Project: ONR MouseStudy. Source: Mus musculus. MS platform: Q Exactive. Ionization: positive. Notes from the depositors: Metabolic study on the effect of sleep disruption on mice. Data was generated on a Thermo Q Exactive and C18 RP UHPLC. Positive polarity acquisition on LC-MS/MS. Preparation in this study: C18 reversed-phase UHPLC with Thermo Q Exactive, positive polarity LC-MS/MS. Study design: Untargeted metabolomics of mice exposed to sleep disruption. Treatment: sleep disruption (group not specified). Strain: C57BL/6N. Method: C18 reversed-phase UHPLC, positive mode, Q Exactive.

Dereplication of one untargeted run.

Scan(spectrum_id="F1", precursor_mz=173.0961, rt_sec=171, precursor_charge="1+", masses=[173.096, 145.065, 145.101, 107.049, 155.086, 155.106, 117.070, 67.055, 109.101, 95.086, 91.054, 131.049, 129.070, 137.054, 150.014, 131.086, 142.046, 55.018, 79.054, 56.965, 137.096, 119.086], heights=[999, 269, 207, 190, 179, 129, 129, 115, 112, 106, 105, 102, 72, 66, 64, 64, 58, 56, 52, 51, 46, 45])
Composition C12H13O+; not identified further. (p = 1.00).
Peak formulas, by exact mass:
m/z 55.018 C3H3O+
m/z 67.055 C5H7+
m/z 79.054 C6H7+
m/z 91.054 C7H7+
m/z 107.049 C7H7O+
m/z 117.070 C9H9+
m/z 119.086 C9H11+
m/z 129.070 C10H9+
m/z 131.049 C9H7O+
m/z 131.086 C10H11+
m/z 145.065 C10H9O+
m/z 145.101 C11H13+
m/z 155.086 C12H11+
m/z 173.096 precursor

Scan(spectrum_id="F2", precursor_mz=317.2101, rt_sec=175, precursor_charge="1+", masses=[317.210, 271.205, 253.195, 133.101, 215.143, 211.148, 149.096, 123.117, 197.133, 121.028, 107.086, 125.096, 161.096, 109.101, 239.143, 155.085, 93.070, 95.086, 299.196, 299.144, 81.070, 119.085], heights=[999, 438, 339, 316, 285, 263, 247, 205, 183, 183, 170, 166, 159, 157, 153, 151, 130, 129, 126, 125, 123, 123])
Composition C20H29O3+; not identified further. (p = 1.00).
Peak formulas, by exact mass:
m/z 81.070 C6H9+
m/z 93.070 C7H9+
m/z 95.086 C7H11+
m/z 107.086 C8H11+
m/z 109.101 C8H13+
m/z 119.085 C9H11+
m/z 121.028 C7H5O2+
m/z 123.117 C9H15+
m/z 125.096 C8H13O+
m/z 149.096 C10H13O+
m/z 155.085 C12H11+
m/z 161.096 C11H13O+
m/z 197.133 C15H17+
m/z 211.148 C16H19+
m/z 215.143 C15H19O+
m/z 239.143 C17H19O+
m/z 253.195 C19H25+
m/z 271.205 C19H27O+
m/z 317.210 precursor

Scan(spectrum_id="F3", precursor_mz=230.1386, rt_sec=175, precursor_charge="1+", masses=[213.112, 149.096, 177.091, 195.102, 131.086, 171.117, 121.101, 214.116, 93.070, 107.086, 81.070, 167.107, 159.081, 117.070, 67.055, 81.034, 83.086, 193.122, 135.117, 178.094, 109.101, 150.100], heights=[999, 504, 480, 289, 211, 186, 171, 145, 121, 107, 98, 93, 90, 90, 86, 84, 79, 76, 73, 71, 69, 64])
Level 3: related to the [M+NH4]+ ion of Isolactarorufin, CC1(C)CC2C(C1)C(C)(O)C13CC1(COC3=O)C2O, with -C4H6 (-54.0470 Da). So [M+NH4]+ of C11H16O4. The link is tentative.
Peak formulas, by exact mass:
m/z 67.055 C5H7+
m/z 81.034 C5H5O+
m/z 81.070 C6H9+
m/z 93.070 C7H9+
m/z 107.086 C8H11+
m/z 117.070 C9H9+
m/z 131.086 C10H11+
m/z 149.096 C10H13O+
m/z 159.081 C11H11O+
m/z 167.107 C10H15O2+
m/z 177.091 C11H13O2+
m/z 195.102 C11H15O3+
m/z 213.112 C11H17O4+

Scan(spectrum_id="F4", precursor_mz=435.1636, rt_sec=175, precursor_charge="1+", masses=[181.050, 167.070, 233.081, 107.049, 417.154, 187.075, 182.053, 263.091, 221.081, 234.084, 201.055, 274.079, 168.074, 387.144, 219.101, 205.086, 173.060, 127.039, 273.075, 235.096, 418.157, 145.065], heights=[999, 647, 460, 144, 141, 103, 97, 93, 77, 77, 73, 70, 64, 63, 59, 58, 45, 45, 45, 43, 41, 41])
Ion C22H27O9+, likely [M+H]+ of C22H26O9; structure open. Likely class: Furanoid lignans. (p = 0.98).
Peak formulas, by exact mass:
m/z 107.049 C7H7O+
m/z 127.039 C6H7O3+
m/z 145.065 C10H9O+
m/z 167.070 C9H11O3+
m/z 173.060 C11H9O2+
m/z 181.050 C9H9O4+
m/z 187.075 C12H11O2+
m/z 201.055 C12H9O3+
m/z 205.086 C12H13O3+
m/z 219.101 C13H15O3+
m/z 221.081 C12H13O4+
m/z 233.081 C13H13O4+
m/z 235.096 C13H15O4+
m/z 263.091 C14H15O5+
m/z 273.075 C15H13O5+
m/z 387.144 C21H23O7+
m/z 417.154 C22H25O8+
Ranked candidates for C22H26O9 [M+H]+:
Ciwujiatone, COc1cc(C(=O)C2COC(c3cc(OC)c(O)c(OC)c3)C2CO)cc(OC)c1O: 0.45
COc1cc(C2OCC3C2COC3(O)c2cc(OC)c(O)c(OC)c2)cc(OC)c1O (in silico): 0.03
other: 0.52

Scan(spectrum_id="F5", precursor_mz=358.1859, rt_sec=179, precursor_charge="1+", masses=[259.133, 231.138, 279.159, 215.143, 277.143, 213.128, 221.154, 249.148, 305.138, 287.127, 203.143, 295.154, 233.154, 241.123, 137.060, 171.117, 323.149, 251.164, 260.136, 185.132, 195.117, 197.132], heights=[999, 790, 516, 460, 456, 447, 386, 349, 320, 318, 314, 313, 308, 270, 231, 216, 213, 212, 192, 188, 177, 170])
Ion C17H28NO7+, likely [M+NH4]+ of C17H24O7; structure open. (p = 0.98).
Peak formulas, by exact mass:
m/z 137.060 C8H9O2+
m/z 171.117 C13H15+
m/z 185.132 C14H17+
m/z 195.117 C15H15+
m/z 197.132 C15H17+
m/z 203.143 C14H19O+
m/z 213.128 C15H17O+
m/z 215.143 C15H19O+
m/z 221.154 C14H21O2+
m/z 231.138 C15H19O2+
m/z 233.154 C15H21O2+
m/z 241.123 C16H17O2+
m/z 249.148 C15H21O3+
m/z 251.164 C15H23O3+
m/z 259.133 C16H19O3+
m/z 277.143 C16H21O4+
m/z 279.159 C16H23O4+
m/z 287.127 C17H19O4+
m/z 295.154 C16H23O5+
m/z 305.138 C17H21O5+
m/z 323.149 C17H23O6+

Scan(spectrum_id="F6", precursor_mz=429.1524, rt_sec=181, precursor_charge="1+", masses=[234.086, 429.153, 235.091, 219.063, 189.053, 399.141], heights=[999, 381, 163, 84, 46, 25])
Ion C21H26NaO8+, likely [M+Na]+ of C21H26O8; structure open. (p = 0.94).
Peak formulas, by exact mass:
m/z 189.053 C9H10NaO3+
m/z 219.063 C10H12NaO4+
m/z 429.153 precursor

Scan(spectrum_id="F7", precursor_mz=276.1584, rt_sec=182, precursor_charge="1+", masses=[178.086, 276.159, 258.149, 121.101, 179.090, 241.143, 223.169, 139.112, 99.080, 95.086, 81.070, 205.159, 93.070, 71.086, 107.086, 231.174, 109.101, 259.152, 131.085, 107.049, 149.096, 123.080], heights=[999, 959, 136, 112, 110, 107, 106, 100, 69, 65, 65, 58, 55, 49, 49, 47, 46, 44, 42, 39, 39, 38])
Composition C16H22NO3+; not identified further. (p = 0.98).
Peak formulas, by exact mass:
m/z 71.086 C5H11+
m/z 81.070 C6H9+
m/z 93.070 C7H9+
m/z 95.086 C7H11+
m/z 99.080 C6H11O+
m/z 107.086 C8H11+
m/z 109.101 C8H13+
m/z 131.085 C10H11+
m/z 139.112 C9H15O+
m/z 178.086 C10H12NO2+
m/z 205.159 C14H21O+
m/z 258.149 C16H20NO2+
m/z 276.159 precursor

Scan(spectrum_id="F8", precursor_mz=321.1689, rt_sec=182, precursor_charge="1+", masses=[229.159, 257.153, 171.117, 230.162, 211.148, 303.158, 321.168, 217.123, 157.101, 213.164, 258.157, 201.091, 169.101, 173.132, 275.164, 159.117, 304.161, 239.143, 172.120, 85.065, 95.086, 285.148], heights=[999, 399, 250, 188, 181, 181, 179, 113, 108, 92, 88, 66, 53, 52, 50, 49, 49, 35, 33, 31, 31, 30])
Ion C18H25O5+, likely [M+H]+ of C18H24O5; structure open. (p = 0.97).
Peak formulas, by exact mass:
m/z 157.101 C12H13+
m/z 159.117 C12H15+
m/z 169.101 C13H13+
m/z 171.117 C13H15+
m/z 173.132 C13H17+
m/z 201.091 C13H13O2+
m/z 211.148 C16H19+
m/z 213.164 C16H21+
m/z 217.123 C14H17O2+
m/z 229.159 C16H21O+
m/z 257.153 C17H21O2+
m/z 275.164 C17H23O3+
m/z 303.158 C18H23O4+
m/z 321.168 precursor

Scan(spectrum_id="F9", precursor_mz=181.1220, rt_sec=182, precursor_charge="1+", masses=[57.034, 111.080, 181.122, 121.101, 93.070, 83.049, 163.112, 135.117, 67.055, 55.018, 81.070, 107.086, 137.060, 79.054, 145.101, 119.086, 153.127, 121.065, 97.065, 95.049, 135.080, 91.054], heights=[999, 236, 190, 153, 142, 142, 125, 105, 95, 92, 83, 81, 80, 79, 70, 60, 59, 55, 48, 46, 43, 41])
Composition C11H17O2+; not identified further. (p = 1.00).
Peak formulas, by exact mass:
m/z 55.018 C3H3O+
m/z 57.034 C3H5O+
m/z 67.055 C5H7+
m/z 79.054 C6H7+
m/z 81.070 C6H9+
m/z 83.049 C5H7O+
m/z 91.054 C7H7+
m/z 93.070 C7H9+
m/z 95.049 C6H7O+
m/z 97.065 C6H9O+
m/z 107.086 C8H11+
m/z 111.080 C7H11O+
m/z 119.086 C9H11+
m/z 121.065 C8H9O+
m/z 135.080 C9H11O+
m/z 135.117 C10H15+
m/z 137.060 C8H9O2+
m/z 145.101 C11H13+
m/z 153.127 C10H17O+
m/z 163.112 C11H15O+
m/z 181.122 precursor

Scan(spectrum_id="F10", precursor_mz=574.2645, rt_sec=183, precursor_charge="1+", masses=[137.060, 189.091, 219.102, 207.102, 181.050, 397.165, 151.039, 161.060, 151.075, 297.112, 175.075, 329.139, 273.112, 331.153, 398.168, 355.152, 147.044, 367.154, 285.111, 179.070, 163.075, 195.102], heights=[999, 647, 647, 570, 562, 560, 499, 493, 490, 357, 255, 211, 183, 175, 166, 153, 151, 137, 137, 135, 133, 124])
Ion C30H40NO10+, likely [M+NH4]+ of C30H36O10; structure open. (p = 0.97).
Peak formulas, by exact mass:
m/z 137.060 C8H9O2+
m/z 147.044 C9H7O2+
m/z 151.039 C8H7O3+
m/z 151.075 C9H11O2+
m/z 161.060 C10H9O2+
m/z 163.075 C10H11O2+
m/z 175.075 C11H11O2+
m/z 179.070 C10H11O3+
m/z 181.050 C9H9O4+
m/z 189.091 C12H13O2+
m/z 195.102 C11H15O3+
m/z 207.102 C12H15O3+
m/z 219.102 C13H15O3+
m/z 273.112 C16H17O4+
m/z 285.111 C17H17O4+
m/z 297.112 C18H17O4+
m/z 329.139 C19H21O5+
m/z 331.153 C19H23O5+
m/z 355.152 C21H23O5+
m/z 367.154 C22H23O5+
m/z 397.165 C23H25O6+
Ranked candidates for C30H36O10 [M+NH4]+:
COc1cc(C(O)C(CO)Oc2ccc(C3Oc4c(OC)cc(CCCO)cc4C3CO)cc2OC)ccc1O: 0.19
other: 0.81

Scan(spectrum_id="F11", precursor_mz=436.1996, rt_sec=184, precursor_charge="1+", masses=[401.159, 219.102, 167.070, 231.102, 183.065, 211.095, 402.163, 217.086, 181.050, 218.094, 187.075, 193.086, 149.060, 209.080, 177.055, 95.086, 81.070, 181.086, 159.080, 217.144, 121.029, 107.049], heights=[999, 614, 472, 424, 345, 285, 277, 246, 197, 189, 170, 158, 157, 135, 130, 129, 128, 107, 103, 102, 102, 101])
Ion C22H30NO8+, likely [M+NH4]+ of C22H26O8; structure open. (p = 0.93).
Peak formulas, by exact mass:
m/z 81.070 C6H9+
m/z 95.086 C7H11+
m/z 107.049 C7H7O+
m/z 121.029 C7H5O2+
m/z 149.060 C9H9O2+
m/z 159.080 C11H11O+
m/z 167.070 C9H11O3+
m/z 177.055 C10H9O3+
m/z 181.050 C9H9O4+
m/z 181.086 C10H13O3+
m/z 183.065 C9H11O4+
m/z 187.075 C12H11O2+
m/z 193.086 C11H13O3+
m/z 209.080 C11H13O4+
m/z 211.095 C11H15O4+
m/z 217.086 C13H13O3+
m/z 217.144 C11H21O4+
m/z 219.102 C13H15O3+
m/z 231.102 C14H15O3+
m/z 401.159 C22H25O7+
Ranked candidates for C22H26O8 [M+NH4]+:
syringaresinol, COc1cc(C2OCC3C(c4cc(OC)c(O)c(OC)c4)OCC23)cc(OC)c1O: 0.23
COc1cc2c(c(OC)c1O)C1c3c(cc(OC)c(O)c3OC)OCC(C2)C1CO: 0.08
COc1cc2c(c(OC)c1O)OCC1Cc3cc(OC)c(O)c(OC)c3C2C1CO: 0.04
COc1cc(C2c3cc(OC)c(O)c(OC)c3C(O)C3(C)OC23C)cc(OC)c1O: 0.03
other: 0.62

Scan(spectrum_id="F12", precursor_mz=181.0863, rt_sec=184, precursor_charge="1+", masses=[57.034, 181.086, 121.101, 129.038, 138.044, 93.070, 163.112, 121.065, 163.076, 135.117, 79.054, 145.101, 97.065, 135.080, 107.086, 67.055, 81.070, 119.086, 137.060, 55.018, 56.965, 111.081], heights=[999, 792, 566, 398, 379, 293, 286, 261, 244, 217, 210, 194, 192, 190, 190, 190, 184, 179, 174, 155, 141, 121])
Composition C10H13O3+; not identified further. (p = 1.00).
Peak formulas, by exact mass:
m/z 55.018 C3H3O+
m/z 57.034 C3H5O+
m/z 67.055 C5H7+
m/z 79.054 C6H7+
m/z 81.070 C6H9+
m/z 93.070 C7H9+
m/z 97.065 C6H9O+
m/z 107.086 C8H11+
m/z 111.081 C7H11O+
m/z 119.086 C9H11+
m/z 121.065 C8H9O+
m/z 135.080 C9H11O+
m/z 137.060 C8H9O2+
m/z 163.076 C10H11O2+
m/z 181.086 precursor
